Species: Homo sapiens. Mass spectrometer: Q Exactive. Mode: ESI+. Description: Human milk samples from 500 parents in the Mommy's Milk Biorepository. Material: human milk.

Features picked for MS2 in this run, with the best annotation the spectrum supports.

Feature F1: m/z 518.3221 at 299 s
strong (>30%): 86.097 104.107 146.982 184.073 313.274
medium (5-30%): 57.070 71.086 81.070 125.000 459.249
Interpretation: The ion is C24H50NNaO7P+. Class: Glycerophospholipids.
Assigned peaks: 57.070 = C4H9+ | 71.086 = C5H11+ | 81.070 = C6H9+ | 86.097 = C5H12N+ | 104.107 = C5H14NO+ | 146.982 = C2H5NaO4P+ | 313.274 = C19H37O3+ | 459.249 = C21H41NaO7P+ loss of C3H9N

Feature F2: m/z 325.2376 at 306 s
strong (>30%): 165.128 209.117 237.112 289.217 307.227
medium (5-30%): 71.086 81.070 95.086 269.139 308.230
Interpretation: C19H33O4+; most likely C19H32O4 as [M+H]+. No structure assigned.
Assigned peaks: 71.086 = C5H11+ | 81.070 = C6H9+ | 95.086 = C7H11+ | 165.128 = C11H17O+ | 209.117 = C12H17O3+ | 289.217 = C19H29O2+ loss of 2 H2O | 307.227 = C19H31O3+ loss of H2O

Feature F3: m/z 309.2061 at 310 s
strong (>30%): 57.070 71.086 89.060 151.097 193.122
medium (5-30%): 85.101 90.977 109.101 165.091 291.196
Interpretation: The ion is C18H29O4+.
Assigned peaks: 57.070 = C4H9+ | 71.086 = C5H11+ | 85.101 = C6H13+ | 109.101 = C8H13+ | 151.097 = C6H15O4+ | 165.091 = C10H13O2+ | 193.122 = C12H17O2+ | 291.196 = C18H27O3+ loss of H2O

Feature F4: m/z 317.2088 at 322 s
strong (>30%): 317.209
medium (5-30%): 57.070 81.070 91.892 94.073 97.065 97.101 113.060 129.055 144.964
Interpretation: The ion is C18H30NaO3+. This ion alone may not settle the call.
Assigned peaks: 57.070 = C4H9+ | 81.070 = C6H9+ | 97.065 = C6H9O+ | 97.101 = C7H13+ | 113.060 = C6H9O2+ | 129.055 = C6H9O3+ | 317.209 = C18H30NaO3+ (precursor)

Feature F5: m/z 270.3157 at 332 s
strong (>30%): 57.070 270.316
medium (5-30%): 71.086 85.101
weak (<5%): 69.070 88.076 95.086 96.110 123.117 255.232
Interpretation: The ion is C18H40N+. Class: Organonitrogen compounds.
Assigned peaks: 57.070 = C4H9+ | 69.070 = C5H9+ | 71.086 = C5H11+ | 85.101 = C6H13+ | 270.316 = C18H40N+ (precursor)

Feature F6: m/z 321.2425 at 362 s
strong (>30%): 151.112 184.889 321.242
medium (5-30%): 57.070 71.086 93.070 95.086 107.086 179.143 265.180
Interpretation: The ion is C20H33O3+.
Candidates for C20H32O3 [M+H]+, with the chance of each: 11-(3,4-dimethyl-5-propylfuran-2-yl)undec-10-enoic acid, CCCc1oc(C=CCCCCCCCCC(=O)O)c(C)c1C (30%) | something else (70%)
Assigned peaks: 57.070 = C4H9+ | 71.086 = C5H11+ | 93.070 = C7H9+ | 95.086 = C7H11+ | 107.086 = C8H11+ | 151.112 = C10H15O+ | 179.143 = C12H19O+ | 265.180 = C16H25O3+ loss of C4H8 | 321.242 = C20H33O3+ (precursor)

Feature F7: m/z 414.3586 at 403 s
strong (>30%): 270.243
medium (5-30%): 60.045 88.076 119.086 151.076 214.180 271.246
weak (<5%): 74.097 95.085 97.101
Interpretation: The ion is C24H48NO4+.
Assigned peaks: 60.045 = C2H6NO+ | 74.097 = C4H12N+ | 88.076 = C4H10NO+ | 95.085 = C7H11+ | 97.101 = C7H13+ | 119.086 = C9H11+ | 151.076 = C9H11O2+ | 214.180 = C12H24NO2+ | 270.243 = C16H32NO2+

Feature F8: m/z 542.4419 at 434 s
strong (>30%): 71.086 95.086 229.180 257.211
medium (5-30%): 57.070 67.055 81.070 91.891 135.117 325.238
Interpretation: The ion is C31H60NO6+. Class: Glycerolipids.
Assigned peaks: 57.070 = C4H9+ | 67.055 = C5H7+ | 71.086 = C5H11+ | 81.070 = C6H9+ | 95.086 = C7H11+ | 135.117 = C10H15+ | 229.180 = C13H25O3+ | 257.211 = C15H29O3+ | 325.238 = C19H33O4+

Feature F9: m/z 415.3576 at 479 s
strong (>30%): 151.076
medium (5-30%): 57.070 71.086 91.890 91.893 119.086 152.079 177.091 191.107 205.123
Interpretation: The ion is C28H47O2+.
Candidates for C28H46O2 [M+H]+, with the chance of each: CC(C)=CCCC(C)CCCC(C)CCCC1(C)CCc2cc(O)c(C)c(C)c2O1 (14%) | CC(C)=CCCC(C)CCCC(C)CCCC1(C)CCc2c(C)c(O)cc(C)c2O1 (7%) | something else (79%)
Assigned peaks: 57.070 = C4H9+ | 71.086 = C5H11+ | 119.086 = C9H11+ | 151.076 = C9H11O2+ | 177.091 = C11H13O2+ | 191.107 = C12H15O2+ | 205.123 = C13H17O2+

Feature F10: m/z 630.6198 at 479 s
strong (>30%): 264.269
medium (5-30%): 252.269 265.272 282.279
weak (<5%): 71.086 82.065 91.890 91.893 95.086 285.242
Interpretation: [M+H-H2O]+ of Cer 18:1;O2/24:1, C42H81NO3 (rule-based lipid annotation). Double-bond positions are not determined.
Assigned peaks: 82.065 = C5H8N+ | 95.086 = C7H11+ | 252.269 = C17H34N+ | 264.269 = C18H34N+ | 282.279 = C18H36NO+
